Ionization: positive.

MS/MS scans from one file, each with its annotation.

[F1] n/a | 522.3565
High (>30%)	184.073 [C5H15NO4P+] / 511.388
Mid (5-30%)	185.075 / 522.356 [precursor]
Low (<5%)	504.347 [C26H51NO6P+ (loss of H2O)]
-> The ion is C26H53NO7P+. Estimated probability 1.00.

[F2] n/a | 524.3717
High (>30%)	524.370 [precursor]
Mid (5-30%)	184.074 [C5H15NO4P+] / 506.356
Low (<5%)	506.367
-> The ion is C26H55NO7P+. Likely class: Glycerophospholipids. Estimated probability 1.00.

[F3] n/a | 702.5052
High (>30%)	301.138 / 561.483
Mid (5-30%)	413.269 [C22H40NO4P+•] / 562.500
Low (<5%)	186.078 / 414.282
-> Fragments are those of a phosphatidylethanolamine. Mass fits PE 33:2, C38H72NO8P, as [M+H]+.

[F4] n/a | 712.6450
High (>30%)	439.374 / 467.406 / 495.443 [C31H59O4+]
Mid (5-30%)	607.393
Low (<5%)	495.261
-> Lipid: TG 40:0 (C43H82O6, [M+NH4]+).

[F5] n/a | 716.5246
High (>30%)	575.505 [C37H67O4+]
-> The ion is C39H75NO8P+. Estimated probability 0.99.

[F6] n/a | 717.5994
High (>30%)	439.374 [C25H52NaO4+] / 467.406 [C27H56NaO4+] / 495.443 [C31H59O4+] / 717.597 [precursor]
Mid (5-30%)	607.393
Low (<5%)	495.261 / 686.431
-> Ion formula probably C43H82NaO6+.

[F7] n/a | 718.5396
High (>30%)	577.520 [C37H69O4+]
Low (<5%)	579.526
-> The ion is C39H77NO8P+. Estimated probability 1.00.

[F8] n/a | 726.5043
High (>30%)	521.449 / 543.434
Mid (5-30%)	521.466 / 667.436 / 668.429 [C34H64NNaO8P+ (loss of C4H10)]
Low (<5%)	522.465 / 550.494 / 667.418 / 718.439
-> Ion C38H74NNaO8P+, likely [M+Na]+ of C38H74NO8P; structure open. Estimated probability 0.96.

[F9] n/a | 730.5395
High (>30%)	184.075 [C12H10NO+]
Mid (5-30%)	184.110 [C6H19NO3P+] / 185.077
Low (<5%)	184.182
-> Ion C40H77NO8P+, likely [M+H]+ of C40H76NO8P; structure open. Likely class: Glycerophospholipids. Estimated probability 0.96.

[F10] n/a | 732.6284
High (>30%)	184.074 [C5H15NO4P+]
Mid (5-30%)	184.109 [C6H19NO3P+]
Low (<5%)	185.077
-> The ion is C42H87NO6P+. Estimated probability 0.91.

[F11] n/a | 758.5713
High (>30%)	184.074 [C5H15NO4P+]
Mid (5-30%)	184.109 [C6H19NO3P+]
Low (<5%)	185.077
-> Ion C42H81NO8P+, likely [M+H]+ of C42H80NO8P; structure open. Estimated probability 0.98.

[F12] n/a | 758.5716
High (>30%)	184.075 [C12H10NO+]
Mid (5-30%)	184.110 [C6H19NO3P+] / 185.077
-> Ion C42H81NO8P+, likely [M+H]+ of C42H80NO8P; structure open. Estimated probability 0.98.

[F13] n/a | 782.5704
High (>30%)	184.072 [C5H15NO4P+]
Mid (5-30%)	195.004
Low (<5%)	185.072
-> Ion C44H81NO8P+, likely [M+H]+ of C44H80NO8P; structure open. Estimated probability 0.92.

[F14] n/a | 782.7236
High (>30%)	509.456 [C32H61O4+] / 523.471 [C33H63O4+] / 537.486 [C34H65O4+]
-> Ion formula probably C48H96NO6+.

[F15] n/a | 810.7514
High (>30%)	413.264 / 551.501 [C35H67O4+]
Mid (5-30%)	537.494 / 552.515
-> Ion C50H100NO6+, likely [M+NH4]+ of C50H96O6; structure open. Estimated probability 0.90.

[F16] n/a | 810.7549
High (>30%)	537.488 [C34H65O4+]
Mid (5-30%)	565.519 [C36H69O4+]
Low (<5%)	538.490 / 559.466
-> Ion formula probably C50H100NO6+.

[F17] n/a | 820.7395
High (>30%)	549.488 [C35H65O4+]
Mid (5-30%)	550.495
Low (<5%)	571.470
-> Ion C51H98NO6+, likely [M+NH4]+ of C51H94O6; structure open. Estimated probability 0.99.

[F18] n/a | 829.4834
High (>30%)	283.018 [C6H13NaO9P+] / 547.469
Mid (5-30%)	284.021
-> Lipid PI 32:2 (C41H75O13P, [M+Na]+); chains and positions are not fixed. Estimated probability 0.94.

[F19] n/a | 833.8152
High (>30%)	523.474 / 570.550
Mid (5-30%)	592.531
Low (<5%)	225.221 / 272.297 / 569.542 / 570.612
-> No confident match or formula.

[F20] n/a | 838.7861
High (>30%)	537.488 [C34H65O4+] / 565.519 [C36H69O4+]
Low (<5%)	567.526 / 587.498
-> Ion C52H104NO6+, likely [M+NH4]+ of C52H100O6; structure open. Likely class: Glycerolipids. Estimated probability 0.95.

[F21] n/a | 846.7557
High (>30%)	547.472 [C35H63O4+]
Mid (5-30%)	237.220 [C16H29O+] / 265.254 [C18H33O+]
Low (<5%)	598.492
-> Ion formula probably C53H100NO6+.

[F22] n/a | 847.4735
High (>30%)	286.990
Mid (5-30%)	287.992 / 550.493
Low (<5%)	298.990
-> Unknown.

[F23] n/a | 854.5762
High (>30%)	283.020 / 577.521 [C37H69O4+]
Low (<5%)	265.008 / 265.253 / 284.022 / 599.499
-> Level 4: C43H85NO13P+.

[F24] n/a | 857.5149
High (>30%)	283.019 [C6H13NaO9P+] / 575.503
Mid (5-30%)	576.512
Low (<5%)	265.002 / 284.019
-> Ion C43H79NaO13P+, likely [M+Na]+ of C43H79O13P; structure open. Estimated probability 0.97.

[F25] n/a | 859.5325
High (>30%)	283.020 [C6H13NaO9P+] / 577.521 [C37H69O4+]
Low (<5%)	265.008 / 265.253 / 284.022 / 599.499
-> Ion C43H81NaO13P+, likely [M+Na]+ of C43H81O13P; structure open. Estimated probability 0.94.

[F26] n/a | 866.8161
High (>30%)	593.541 / 593.555
Mid (5-30%)	537.486 [C34H65O4+] / 566.521
-> The ion is C54H108NO6+. Estimated probability 0.99.

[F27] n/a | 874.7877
High (>30%)	575.506 [C37H67O4+] / 577.520 [C37H69O4+] / 597.484
Mid (5-30%)	247.242 [C18H31+] / 263.236 [C18H31O+]
Low (<5%)	313.273 / 579.528 / 600.512 / 603.537
-> Lipid: TG 52:3 (C55H100O6, [M+NH4]+).

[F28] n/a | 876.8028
High (>30%)	577.521 [C37H69O4+]
Mid (5-30%)	247.242 [C18H31+] / 265.254 [C18H33O+] / 575.504 [C37H67O4+] / 599.500
-> Ion formula probably C55H106NO6+.

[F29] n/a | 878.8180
High (>30%)	577.519 [C37H69O4+]
Mid (5-30%)	265.252 [C18H33O+]
Low (<5%)	239.236 / 599.500
-> Ion formula probably C55H108NO6+.
